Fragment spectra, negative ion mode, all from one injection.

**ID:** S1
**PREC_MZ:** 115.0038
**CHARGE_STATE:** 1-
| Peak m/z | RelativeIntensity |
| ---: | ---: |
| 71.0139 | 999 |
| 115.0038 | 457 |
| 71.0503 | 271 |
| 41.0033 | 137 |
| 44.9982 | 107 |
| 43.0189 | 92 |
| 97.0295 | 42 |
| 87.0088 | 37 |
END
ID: No confident match or formula. It comes off at 4.0 min. CE 77.

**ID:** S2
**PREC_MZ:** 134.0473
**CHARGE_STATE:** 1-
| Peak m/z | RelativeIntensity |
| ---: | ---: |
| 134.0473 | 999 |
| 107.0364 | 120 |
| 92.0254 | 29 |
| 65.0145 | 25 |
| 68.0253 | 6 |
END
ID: Adenine, Nc1nc[nH]c2ncnc1-2; C5H5N5, [M-H]-. No standard was run. It comes off at 4.0 min. CE 77.
Structure candidates for C5H5N5 [M-H]-, most likely first: Adenine, Nc1nc[nH]c2ncnc1-2, p=0.95; something else, p=0.05
Assigned peaks: 65.0145 C3HN2- (loss of C2H3N3); 92.0254 C4H2N3- (loss of CH2N2); 107.0364 C4H3N4- (loss of HCN); 134.0473 C5H4N5- precursor

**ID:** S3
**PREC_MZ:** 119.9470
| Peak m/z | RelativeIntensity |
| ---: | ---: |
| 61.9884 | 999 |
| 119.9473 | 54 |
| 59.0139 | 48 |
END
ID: No confident match or formula. It comes off at 4.0 min. CE 77.

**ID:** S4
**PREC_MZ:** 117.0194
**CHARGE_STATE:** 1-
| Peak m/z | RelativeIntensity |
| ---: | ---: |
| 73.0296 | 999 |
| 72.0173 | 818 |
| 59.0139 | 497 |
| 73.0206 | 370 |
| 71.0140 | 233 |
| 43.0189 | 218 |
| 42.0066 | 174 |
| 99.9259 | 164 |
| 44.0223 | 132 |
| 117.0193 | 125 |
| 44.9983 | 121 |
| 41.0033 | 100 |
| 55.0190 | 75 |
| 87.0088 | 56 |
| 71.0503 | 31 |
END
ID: The ion is C4H5O4-. It comes off at 4.0 min. CE 77.
Assigned peaks: 41.0033 C2HO- (loss of C2H4O3); 43.0189 C2H3O- (loss of C2H2O3); 44.9983 CHO2- (loss of C3H4O2); 55.0190 C3H3O- (loss of CH2O3); 59.0139 C2H3O2- (loss of C2H2O2); 71.0140 C3H3O2- (loss of CH2O2); 73.0296 C3H5O2- (loss of CO2); 87.0088 C3H3O3- (loss of CH2O); 117.0193 C4H5O4- precursor

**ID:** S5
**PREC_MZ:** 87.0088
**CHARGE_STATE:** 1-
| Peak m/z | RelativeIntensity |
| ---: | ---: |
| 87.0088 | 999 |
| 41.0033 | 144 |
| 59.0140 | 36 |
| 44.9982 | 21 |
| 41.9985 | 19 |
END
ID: The ion is C3H3O3-. It comes off at 4.0 min. CE 77.
Assigned peaks: 41.0033 C2HO- (loss of CH2O2); 44.9982 CHO2- (loss of C2H2O); 59.0140 C2H3O2- (loss of CO); 87.0088 C3H3O3- precursor

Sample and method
Organism: Mus musculus
Mass spectrometer: Thermo orbitrap exploris 240
Genotype: MBC knockout
Time: 6 h
Material: differentiated brown adipocytes
Treatment: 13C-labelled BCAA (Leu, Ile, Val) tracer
This injection: chromatography: HILIC; ACQUITY UPLC BEH Amide (100 × 2.1mm, 1.7um); Cell
Project: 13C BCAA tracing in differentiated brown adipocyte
